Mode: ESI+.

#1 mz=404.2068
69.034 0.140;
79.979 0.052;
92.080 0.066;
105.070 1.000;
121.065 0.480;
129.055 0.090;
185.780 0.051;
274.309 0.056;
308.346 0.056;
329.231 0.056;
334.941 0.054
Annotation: Likely formula C22H26O6 ([M+NH4]+, ion C22H30NO6+). Eluted at 12.1 min.
Annotated peaks: m/z 69.034 C4H5O+ | m/z 105.070 C8H9+ | m/z 121.065 C8H9O+ | m/z 129.055 C6H9O3+
Ranked candidates for C22H26O6 [M+NH4]+: Cc1ccc(C2OC3COC(c4ccc(C)cc4)OC3C(C(O)CO)O2)cc1: 47% | Cc1ccc(C2OCC(C(O)C(O)C3COC(c4ccc(C)cc4)O3)O2)cc1: 9% | Cc1ccccc1C1OC2COC(c3ccccc3C)OC2C(C(O)CO)O1: 4% | Cc1ccc(C2OCC(C3OC(c4ccc(C)cc4)OC3C(O)CO)O2)cc1: 3% | none of these: 37%

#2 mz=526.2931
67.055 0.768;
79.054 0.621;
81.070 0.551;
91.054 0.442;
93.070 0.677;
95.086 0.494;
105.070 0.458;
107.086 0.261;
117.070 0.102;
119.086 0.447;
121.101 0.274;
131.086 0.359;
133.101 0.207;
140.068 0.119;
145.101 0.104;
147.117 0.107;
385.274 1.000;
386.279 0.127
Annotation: Fragments are those of a lysophosphatidylethanolamine. Mass fits LPE 22:6, C27H44NO7P, as [M+H]+. The chain is known only by its carbons and double bonds. Eluted at 12.2 min.
Annotated peaks: m/z 67.055 C5H7+ | m/z 79.054 C6H7+ | m/z 81.070 C6H9+ | m/z 91.054 C7H7+ | m/z 93.070 C7H9+ | m/z 95.086 C7H11+ | m/z 105.070 C8H9+ | m/z 107.086 C8H11+ | m/z 117.070 C9H9+ | m/z 119.086 C9H11+ | m/z 121.101 C9H13+ | m/z 131.086 C10H11+ | m/z 133.101 C10H13+ | m/z 145.101 C11H13+ | m/z 147.117 C11H15+ | m/z 385.274 C25H37O3+

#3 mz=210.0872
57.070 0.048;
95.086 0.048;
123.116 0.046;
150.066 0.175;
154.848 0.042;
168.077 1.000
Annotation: Composition C9H12N3O3+; not identified further. Eluted at 12.2 min.
Annotated peaks: m/z 57.070 C4H9+ | m/z 95.086 C7H11+ | m/z 150.066 C7H8N3O+ (C2H4O2 lost) | m/z 168.077 C7H10N3O2+ (C2H2O lost)

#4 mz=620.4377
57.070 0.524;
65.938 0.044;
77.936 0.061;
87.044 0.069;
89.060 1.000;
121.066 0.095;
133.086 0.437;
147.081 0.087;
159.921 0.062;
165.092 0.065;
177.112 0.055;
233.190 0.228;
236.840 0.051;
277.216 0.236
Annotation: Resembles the [M+NH4]+ spectrum of Nonoxynol-9 (CCCCCCCCCc1ccc(OCCOCCOCCOCCOCCOCCOCCOCCOCCO)cc1, m/z 634.4525); the precursor differs by -CH2. So [M+NH4]+ of C32H58O10. Suggests one CH2 fewer (demethylated form or lower homolog). The scaffold is a hypothesis. Eluted at 12.2 min.
Annotated peaks: m/z 57.070 C4H9+ | m/z 87.044 C4H7O2+ | m/z 89.060 C4H9O2+ | m/z 121.066 C8H9O+ | m/z 133.086 C6H13O3+ | m/z 147.081 C10H11O+ | m/z 165.092 C10H13O2+ | m/z 177.112 C8H17O4+ | m/z 233.190 C16H25O+ | m/z 277.216 C18H29O2+

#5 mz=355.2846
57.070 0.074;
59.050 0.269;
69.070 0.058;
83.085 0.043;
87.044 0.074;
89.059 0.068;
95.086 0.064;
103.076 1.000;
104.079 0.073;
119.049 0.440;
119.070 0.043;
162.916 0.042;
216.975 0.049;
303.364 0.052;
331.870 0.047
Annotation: Formula only (level 4): C21H38O4, [M+H]+. Eluted at 12.4 min.
Annotated peaks: m/z 57.070 C4H9+ | m/z 59.050 C3H7O+ | m/z 69.070 C5H9+ | m/z 83.085 C6H11+ | m/z 87.044 C4H7O2+ | m/z 95.086 C7H11+ | m/z 103.076 C5H11O2+ | m/z 119.049 C8H7O+ | m/z 119.070 C5H11O3+

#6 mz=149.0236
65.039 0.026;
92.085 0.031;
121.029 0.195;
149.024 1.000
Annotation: Composition C8H5O3+; not identified further. Eluted at 12.4 min.
Annotated peaks: m/z 65.039 C5H5+ (C3O3 lost) | m/z 121.029 C7H5O2+ (CO lost) | m/z 149.024 precursor

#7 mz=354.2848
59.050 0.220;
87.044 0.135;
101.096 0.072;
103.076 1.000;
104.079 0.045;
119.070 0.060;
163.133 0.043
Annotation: Likely formula C17H36O6 ([M+NH4]+, ion C17H40NO6+). Likely class: Organooxygen compounds. Eluted at 12.4 min.
Annotated peaks: m/z 59.050 C3H7O+ | m/z 87.044 C4H7O2+ | m/z 101.096 C6H13O+ | m/z 103.076 C5H11O2+ | m/z 119.070 C5H11O3+ | m/z 163.133 C8H19O3+
Ranked candidates for C17H36O6 [M+NH4]+: CCCCOCCOCCOCOCCOCCOCCCC: 37% | none of these: 63%

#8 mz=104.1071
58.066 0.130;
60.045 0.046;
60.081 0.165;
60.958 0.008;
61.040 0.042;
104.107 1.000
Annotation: Composition C5H14NO+; not identified further. Likely class: Organonitrogen compounds. Possibly formed in the source. Eluted at 12.4 min.
Annotated peaks: m/z 58.066 C3H8N+ (C2H6O lost) | m/z 60.045 C2H6NO+ (C3H8 lost) | m/z 60.081 C3H10N+ (C2H4O lost) | m/z 104.107 precursor

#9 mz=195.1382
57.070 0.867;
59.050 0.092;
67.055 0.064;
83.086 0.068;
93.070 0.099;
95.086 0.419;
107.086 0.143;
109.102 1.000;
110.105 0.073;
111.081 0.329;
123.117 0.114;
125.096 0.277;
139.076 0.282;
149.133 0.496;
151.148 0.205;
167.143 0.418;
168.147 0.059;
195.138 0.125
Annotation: Composition C12H19O2+; not identified further. Eluted at 12.4 min.
Annotated peaks: m/z 57.070 C4H9+ | m/z 59.050 C3H7O+ | m/z 67.055 C5H7+ | m/z 83.086 C6H11+ | m/z 93.070 C7H9+ | m/z 95.086 C7H11+ | m/z 107.086 C8H11+ (C4H8O2 lost) | m/z 109.102 C8H13+ (C4H6O2 lost) | m/z 111.081 C7H11O+ (C5H8O lost) | m/z 123.117 C9H15+ (C3H4O2 lost) | m/z 125.096 C8H13O+ (C4H6O lost) | m/z 139.076 C8H11O2+ (C4H8 lost) | m/z 149.133 C11H17+ (CH2O2 lost) | m/z 151.148 C11H19+ (CO2 lost) | m/z 167.143 C11H19O+ (CO lost) | m/z 195.138 precursor

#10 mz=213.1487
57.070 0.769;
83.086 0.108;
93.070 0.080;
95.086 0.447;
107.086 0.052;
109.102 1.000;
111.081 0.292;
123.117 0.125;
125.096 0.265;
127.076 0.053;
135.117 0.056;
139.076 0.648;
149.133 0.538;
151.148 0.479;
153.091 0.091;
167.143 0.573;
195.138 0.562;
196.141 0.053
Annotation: Likely formula C12H20O3 ([M+H]+, ion C12H21O3+). Eluted at 12.4 min.
Annotated peaks: m/z 57.070 C4H9+ | m/z 83.086 C6H11+ | m/z 93.070 C7H9+ | m/z 95.086 C7H11+ | m/z 107.086 C8H11+ | m/z 109.102 C8H13+ | m/z 111.081 C7H11O+ | m/z 123.117 C9H15+ (C3H6O3 lost) | m/z 125.096 C8H13O+ (C4H8O2 lost) | m/z 127.076 C7H11O2+ (C5H10O lost) | m/z 135.117 C10H15+ (C2H6O3 lost) | m/z 139.076 C8H11O2+ (C4H10O lost) | m/z 149.133 C11H17+ (CH2O2 + H2O lost) | m/z 151.148 C11H19+ (CH2O3 lost) | m/z 153.091 C9H13O2+ (C3H8O lost) | m/z 167.143 C11H19O+ (CH2O2 lost) | m/z 195.138 C12H19O2+ (H2O lost)

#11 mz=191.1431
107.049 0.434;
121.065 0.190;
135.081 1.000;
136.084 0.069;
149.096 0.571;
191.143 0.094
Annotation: Composition C13H19O+; not identified further. Eluted at 12.5 min.
Annotated peaks: m/z 107.049 C7H7O+ (C6H12 lost) | m/z 121.065 C8H9O+ (C5H10 lost) | m/z 135.081 C9H11O+ (C4H8 lost) | m/z 149.096 C10H13O+ (C3H6 lost) | m/z 191.143 precursor

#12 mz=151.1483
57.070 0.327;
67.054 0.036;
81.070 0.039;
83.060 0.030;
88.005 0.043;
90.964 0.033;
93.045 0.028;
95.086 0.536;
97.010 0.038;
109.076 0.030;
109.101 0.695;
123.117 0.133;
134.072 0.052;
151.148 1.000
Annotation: Composition C11H19+; not identified further. Eluted at 12.5 min.
Annotated peaks: m/z 57.070 C4H9+ (C7H10 lost) | m/z 67.054 C5H7+ (C6H12 lost) | m/z 81.070 C6H9+ (C5H10 lost) | m/z 95.086 C7H11+ (C4H8 lost) | m/z 109.101 C8H13+ (C3H6 lost) | m/z 123.117 C9H15+ (C2H4 lost) | m/z 151.148 precursor

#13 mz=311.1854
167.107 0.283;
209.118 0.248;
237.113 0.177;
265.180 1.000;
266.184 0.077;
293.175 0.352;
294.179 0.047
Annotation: Likely formula C17H26O5 ([M+H]+, ion C17H27O5+). Eluted at 12.5 min.
Annotated peaks: m/z 167.107 C10H15O2+ | m/z 209.118 C12H17O3+ | m/z 237.113 C13H17O4+ (C4H10O lost) | m/z 265.180 C16H25O3+ (CH2O2 lost) | m/z 293.175 C17H25O4+ (H2O lost)

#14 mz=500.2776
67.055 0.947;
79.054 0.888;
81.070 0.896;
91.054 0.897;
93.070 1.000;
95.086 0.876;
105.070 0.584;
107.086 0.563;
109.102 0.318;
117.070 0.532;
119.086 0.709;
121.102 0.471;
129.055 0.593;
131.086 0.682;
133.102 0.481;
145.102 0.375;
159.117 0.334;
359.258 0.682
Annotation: LPE 20:5, C25H42NO7P, [M+H]+; lysophosphatidylethanolamine by its class-specific fragments. Eluted at 12.5 min.
Annotated peaks: m/z 67.055 C5H7+ | m/z 79.054 C6H7+ | m/z 81.070 C6H9+ | m/z 91.054 C7H7+ | m/z 93.070 C7H9+ | m/z 95.086 C7H11+ | m/z 105.070 C8H9+ | m/z 107.086 C8H11+ | m/z 109.102 C8H13+ | m/z 117.070 C9H9+ | m/z 119.086 C9H11+ | m/z 121.102 C9H13+ | m/z 129.055 C6H9O3+ | m/z 131.086 C10H11+ | m/z 133.102 C10H13+ | m/z 145.102 C11H13+ | m/z 159.117 C12H15+ | m/z 359.258 C23H35O3+

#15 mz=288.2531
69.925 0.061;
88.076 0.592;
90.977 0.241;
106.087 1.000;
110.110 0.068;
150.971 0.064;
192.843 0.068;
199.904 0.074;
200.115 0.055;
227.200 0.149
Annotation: [M+H]+ of C16H33NO3: Lauryl diethanolamide, CCCCCCCCCCCC(=O)N(CCO)CCO, or an isomer much like it. Likely class: Fatty Acyls. Eluted at 12.5 min.
Annotated peaks: m/z 88.076 C4H10NO+ | m/z 106.087 C4H12NO2+ | m/z 227.200 C14H27O2+ (C2H7NO lost)
Ranked candidates for C16H33NO3 [M+H]+: Lauryl diethanolamide, CCCCCCCCCCCC(=O)N(CCO)CCO: 15% | none of these: 85%

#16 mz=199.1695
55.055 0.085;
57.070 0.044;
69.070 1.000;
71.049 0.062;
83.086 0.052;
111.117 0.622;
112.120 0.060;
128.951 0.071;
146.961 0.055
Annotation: Composition C12H23O2+; not identified further. Eluted at 12.6 min.
Annotated peaks: m/z 55.055 C4H7+ | m/z 57.070 C4H9+ | m/z 69.070 C5H9+ | m/z 71.049 C4H7O+ | m/z 83.086 C6H11+ | m/z 111.117 C8H15+ (C4H8O2 lost)
Ranked candidates for C12H24O3 [M+H-H2O]+: CC(C)C(=O)OCC(C)(C)C(O)C(C)C: 16% | none of these: 84%

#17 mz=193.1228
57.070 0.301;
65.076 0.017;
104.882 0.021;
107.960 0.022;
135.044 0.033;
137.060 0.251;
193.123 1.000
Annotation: Likely formula C12H16O2 ([M+H]+, ion C12H17O2+). Likely class: Benzene and substituted derivatives. Eluted at 12.6 min.
Annotated peaks: m/z 57.070 C4H9+ | m/z 135.044 C8H7O2+ (C4H10 lost) | m/z 137.060 C8H9O2+ (C4H8 lost) | m/z 193.123 precursor
Ranked candidates for C12H16O2 [M+H]+: 3-tert-butyl-4-methoxybenzaldehyde, COc1ccc(C=O)cc1C(C)(C)C: 10% | 5-tert-butyl-2-methoxybenzaldehyde, COc1ccc(C(C)(C)C)cc1C=O: 5% | none of these: 85%

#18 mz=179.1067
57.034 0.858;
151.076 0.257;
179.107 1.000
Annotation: Likely formula C11H14O2 ([M+H]+, ion C11H15O2+). Eluted at 12.6 min.
Annotated peaks: m/z 57.034 C3H5O+ | m/z 151.076 C9H11O2+ (C2H4 lost) | m/z 179.107 precursor
Ranked candidates for C11H14O2 [M+H]+: 1-(4-ethoxyphenyl)propan-1-one, CCOc1ccc(C(=O)CC)cc1: 19% | 5-phenylvaleric acid, O=C(O)CCCCc1ccccc1: 5% | none of these: 76%

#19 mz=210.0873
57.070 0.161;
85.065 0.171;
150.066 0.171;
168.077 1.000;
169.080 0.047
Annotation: Composition C9H12N3O3+; not identified further. Eluted at 12.6 min.
Annotated peaks: m/z 57.070 C4H9+ | m/z 85.065 C5H9O+ | m/z 150.066 C7H8N3O+ (C2H4O2 lost) | m/z 168.077 C7H10N3O2+ (C2H2O lost)

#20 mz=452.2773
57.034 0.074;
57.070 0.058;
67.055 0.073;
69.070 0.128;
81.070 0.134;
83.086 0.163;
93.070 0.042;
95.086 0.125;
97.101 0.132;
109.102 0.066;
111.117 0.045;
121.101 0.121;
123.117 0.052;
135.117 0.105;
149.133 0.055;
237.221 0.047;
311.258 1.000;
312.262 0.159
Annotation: LPE 16:1, C21H42NO7P, [M+H]+; lysophosphatidylethanolamine by its class-specific fragments. Eluted at 12.6 min.
Annotated peaks: m/z 57.034 C3H5O+ | m/z 57.070 C4H9+ | m/z 67.055 C5H7+ | m/z 69.070 C5H9+ | m/z 81.070 C6H9+ | m/z 83.086 C6H11+ | m/z 93.070 C7H9+ | m/z 95.086 C7H11+ | m/z 97.101 C7H13+ | m/z 109.102 C8H13+ | m/z 111.117 C8H15+ | m/z 121.101 C9H13+ | m/z 123.117 C9H15+ | m/z 135.117 C10H15+ | m/z 149.133 C11H17+ | m/z 237.221 C16H29O+ | m/z 311.258 C19H35O3+

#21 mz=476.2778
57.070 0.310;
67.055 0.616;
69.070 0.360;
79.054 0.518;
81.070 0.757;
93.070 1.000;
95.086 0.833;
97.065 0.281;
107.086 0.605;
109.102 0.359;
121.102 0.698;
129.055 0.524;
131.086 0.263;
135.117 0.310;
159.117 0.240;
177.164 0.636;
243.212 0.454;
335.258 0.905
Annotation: Level 3: LPE 18:3 | C23H42NO7P | [M+H]+. Eluted at 12.6 min.
Annotated peaks: m/z 57.070 C4H9+ | m/z 67.055 C5H7+ | m/z 69.070 C5H9+ | m/z 79.054 C6H7+ | m/z 81.070 C6H9+ | m/z 93.070 C7H9+ | m/z 95.086 C7H11+ | m/z 97.065 C6H9O+ | m/z 107.086 C8H11+ | m/z 109.102 C8H13+ | m/z 121.102 C9H13+ | m/z 129.055 C6H9O3+ | m/z 131.086 C10H11+ | m/z 135.117 C10H15+ | m/z 159.117 C12H15+ | m/z 177.164 C13H21+ | m/z 243.212 C18H27+ | m/z 335.258 C21H35O3+

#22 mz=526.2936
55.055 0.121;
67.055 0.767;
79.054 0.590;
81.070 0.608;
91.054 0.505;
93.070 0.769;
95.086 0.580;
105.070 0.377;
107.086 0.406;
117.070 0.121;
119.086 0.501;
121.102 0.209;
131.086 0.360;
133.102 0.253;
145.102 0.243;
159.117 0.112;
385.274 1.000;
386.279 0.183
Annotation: LPE 22:6, C27H44NO7P, [M+H]+; lysophosphatidylethanolamine by its class-specific fragments. Eluted at 12.6 min.
Annotated peaks: m/z 55.055 C4H7+ | m/z 67.055 C5H7+ | m/z 79.054 C6H7+ | m/z 81.070 C6H9+ | m/z 91.054 C7H7+ | m/z 93.070 C7H9+ | m/z 95.086 C7H11+ | m/z 105.070 C8H9+ | m/z 107.086 C8H11+ | m/z 117.070 C9H9+ | m/z 119.086 C9H11+ | m/z 121.102 C9H13+ | m/z 131.086 C10H11+ | m/z 133.102 C10H13+ | m/z 145.102 C11H13+ | m/z 159.117 C12H15+ | m/z 385.274 C25H37O3+

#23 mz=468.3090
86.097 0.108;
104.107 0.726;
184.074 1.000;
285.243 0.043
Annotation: LPC 14:0, C22H46NO7P, [M+H]+; lysophosphatidylcholine by its class-specific fragments. Eluted at 12.6 min.
Annotated peaks: m/z 86.097 C5H12N+ | m/z 104.107 C5H14NO+ | m/z 184.074 C5H15NO4P+ | m/z 285.243 C17H33O3+

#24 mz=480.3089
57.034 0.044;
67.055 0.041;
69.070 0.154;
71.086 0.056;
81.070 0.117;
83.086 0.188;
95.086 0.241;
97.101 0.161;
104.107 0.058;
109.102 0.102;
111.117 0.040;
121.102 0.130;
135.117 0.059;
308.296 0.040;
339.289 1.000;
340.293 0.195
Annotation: Fragments are those of a lysophosphatidylethanolamine. Mass fits LPE 18:1, C23H46NO7P, as [M+H]+. Eluted at 12.7 min.
Annotated peaks: m/z 57.034 C3H5O+ | m/z 67.055 C5H7+ | m/z 69.070 C5H9+ | m/z 71.086 C5H11+ | m/z 81.070 C6H9+ | m/z 83.086 C6H11+ | m/z 95.086 C7H11+ | m/z 97.101 C7H13+ | m/z 109.102 C8H13+ | m/z 111.117 C8H15+ | m/z 121.102 C9H13+ | m/z 135.117 C10H15+ | m/z 308.296 C20H38NO+ | m/z 339.289 C21H39O3+

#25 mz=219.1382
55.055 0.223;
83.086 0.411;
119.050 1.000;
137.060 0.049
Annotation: Composition C14H19O2+; not identified further. Eluted at 12.8 min.
Annotated peaks: m/z 55.055 C4H7+ | m/z 83.086 C6H11+ | m/z 119.050 C8H7O+ | m/z 137.060 C8H9O2+ (C6H10 lost)

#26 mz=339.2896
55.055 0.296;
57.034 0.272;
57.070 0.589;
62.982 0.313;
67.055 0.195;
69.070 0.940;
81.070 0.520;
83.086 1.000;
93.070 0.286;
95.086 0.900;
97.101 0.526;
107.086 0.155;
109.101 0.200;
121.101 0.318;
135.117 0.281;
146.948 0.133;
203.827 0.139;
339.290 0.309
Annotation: Composition C21H39O3+; not identified further. Likely class: Glycerolipids. Eluted at 12.8 min.
Annotated peaks: m/z 55.055 C4H7+ | m/z 57.034 C3H5O+ | m/z 57.070 C4H9+ | m/z 67.055 C5H7+ | m/z 69.070 C5H9+ | m/z 81.070 C6H9+ | m/z 83.086 C6H11+ | m/z 93.070 C7H9+ | m/z 95.086 C7H11+ | m/z 97.101 C7H13+ | m/z 107.086 C8H11+ | m/z 109.101 C8H13+ | m/z 121.101 C9H13+ | m/z 135.117 C10H15+ | m/z 339.290 precursor

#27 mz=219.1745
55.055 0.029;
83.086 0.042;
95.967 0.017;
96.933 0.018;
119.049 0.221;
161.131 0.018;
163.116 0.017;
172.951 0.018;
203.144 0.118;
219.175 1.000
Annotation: Likely formula C15H22O ([M+H]+, ion C15H23O+). Eluted at 12.8 min.
Annotated peaks: m/z 55.055 C4H7+ | m/z 83.086 C6H11+ | m/z 119.049 C8H7O+ | m/z 203.144 C14H19O+ (CH4 lost) | m/z 219.175 precursor

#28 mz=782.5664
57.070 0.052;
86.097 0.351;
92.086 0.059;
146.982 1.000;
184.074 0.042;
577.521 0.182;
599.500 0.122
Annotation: Lipid PC 34:1 (C42H82NO8P, [M+Na]+); chains and positions are not fixed. Eluted at 12.9 min.
Annotated peaks: m/z 57.070 C4H9+ | m/z 86.097 C5H12N+ | m/z 146.982 C2H5NaO4P+ | m/z 577.521 C37H69O4+

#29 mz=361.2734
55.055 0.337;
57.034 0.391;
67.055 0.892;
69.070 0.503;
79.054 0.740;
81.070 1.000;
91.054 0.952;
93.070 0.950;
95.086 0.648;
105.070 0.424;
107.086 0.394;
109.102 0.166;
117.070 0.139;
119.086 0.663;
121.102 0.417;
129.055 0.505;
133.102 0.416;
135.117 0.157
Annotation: Composition C23H37O3+; not identified further. Eluted at 13.0 min.
Annotated peaks: m/z 55.055 C4H7+ | m/z 57.034 C3H5O+ | m/z 67.055 C5H7+ | m/z 69.070 C5H9+ | m/z 79.054 C6H7+ | m/z 81.070 C6H9+ | m/z 91.054 C7H7+ | m/z 93.070 C7H9+ | m/z 95.086 C7H11+ | m/z 105.070 C8H9+ | m/z 107.086 C8H11+ | m/z 109.102 C8H13+ | m/z 117.070 C9H9+ | m/z 119.086 C9H11+ | m/z 121.102 C9H13+ | m/z 129.055 C6H9O3+ | m/z 133.102 C10H13+ | m/z 135.117 C10H15+

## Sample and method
Run details: method: positive mode, data-dependent MS2, Q Exactive; run type: pooled QC
Project: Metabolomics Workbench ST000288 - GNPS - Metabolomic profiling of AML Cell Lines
Tags: Metabolomics Workbench, ST000288, In vitro study
